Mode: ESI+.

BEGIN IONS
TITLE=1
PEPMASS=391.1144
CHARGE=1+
136.0399 16 C7H6NO2+
178.0502 45 C9H8NO3+
179.0543 4
196.0610 100 C9H10NO4+
197.0643 6
END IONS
Ion formula C18H19N2O8+; adduct and structure open. Confidence 1.00. Observed at 2.0 min.

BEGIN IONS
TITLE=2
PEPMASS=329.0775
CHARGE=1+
192.0687 6
196.0393 10
209.0727 4
224.0363 5
249.0661 11 C15H9N2O2+ (CH4O4 lost)
265.0593 21 C15H9N2O3+ (CH2O2 + H2O lost)
266.0657 5
293.0573 73
294.0600 16
311.0660 90 C16H11N2O5+ (H2O lost)
312.0705 18
329.0779 100 precursor
END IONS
Likely formula C16H12N2O6 ([M+H]+, ion C16H13N2O6+). Confidence 0.97. Observed at 1.7 min.
Candidates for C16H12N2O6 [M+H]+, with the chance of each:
- Actinocin, Cc1c2oc3c(C)ccc(C(=O)O)c3nc-2c(C(=O)O)c(N)c1=O (11%)
- not listed (89%)

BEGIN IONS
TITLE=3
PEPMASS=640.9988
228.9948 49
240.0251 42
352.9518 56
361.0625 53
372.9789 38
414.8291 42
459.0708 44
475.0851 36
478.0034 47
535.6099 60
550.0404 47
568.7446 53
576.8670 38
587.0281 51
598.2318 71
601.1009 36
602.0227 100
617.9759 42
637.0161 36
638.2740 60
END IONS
No annotation. Observed at 1.8 min.

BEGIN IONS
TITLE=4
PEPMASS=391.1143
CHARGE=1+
136.0400 16 C7H6NO2+
178.0505 45 C9H8NO3+
179.0534 4
196.0608 100 C9H10NO4+
197.0634 8
END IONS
Ion formula C18H19N2O8+; adduct and structure open. Likely class: Benzene and substituted derivatives. Confidence 1.00. Observed at 2.0 min.

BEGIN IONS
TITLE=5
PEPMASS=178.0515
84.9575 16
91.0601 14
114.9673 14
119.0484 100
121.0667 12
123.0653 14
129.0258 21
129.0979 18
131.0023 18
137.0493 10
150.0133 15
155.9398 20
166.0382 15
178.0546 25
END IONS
No annotation. Observed at 1.9 min.

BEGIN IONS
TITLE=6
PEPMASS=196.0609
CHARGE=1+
136.0399 32 C7H6NO2+ (C2H4O2 lost)
152.0747 4
178.0507 76
179.0543 5
196.0606 100 precursor
END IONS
Neutral formula C9H9NO4 ([M+H]+); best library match N-Acetyl Mesalazine, SMILES CC(=O)Nc1ccc(O)c(C(=O)O)c1. No standard was run, so an isomer is possible. Observed at 2.0 min.

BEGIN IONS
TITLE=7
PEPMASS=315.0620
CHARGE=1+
179.0605 7 C12H7N2+
195.0598 8
207.0564 8
223.0591 5
235.0523 27
251.0453 20
279.0403 66
280.0462 16
297.0508 100 C15H9N2O5+ (H2O lost)
298.0528 19
315.0609 59 precursor
END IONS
Likely formula C15H10N2O6 ([M+H]+, ion C15H11N2O6+). Confidence 0.96. Observed at 2.0 min.

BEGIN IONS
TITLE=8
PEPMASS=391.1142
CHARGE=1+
136.0397 16 C7H6NO2+
178.0508 46
179.0533 4
196.0611 100 C9H10NO4+
197.0644 8
END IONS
Ion formula C18H19N2O8+; adduct and structure open. Likely class: Benzene and substituted derivatives. Confidence 1.00. Observed at 2.0 min.

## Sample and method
Sample origin: Homo sapiens
Mass spectrometer: maXis impact HD
Preparation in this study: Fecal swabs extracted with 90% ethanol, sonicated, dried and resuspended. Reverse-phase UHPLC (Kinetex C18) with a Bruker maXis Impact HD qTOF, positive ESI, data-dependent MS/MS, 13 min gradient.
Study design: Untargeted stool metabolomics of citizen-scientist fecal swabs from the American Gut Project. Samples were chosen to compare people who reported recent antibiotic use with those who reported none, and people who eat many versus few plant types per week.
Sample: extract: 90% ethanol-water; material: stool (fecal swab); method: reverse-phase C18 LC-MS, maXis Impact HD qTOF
Project: American Gut Phase 1 - Metabolomics
Keywords: human, stool, fecal, metabolome
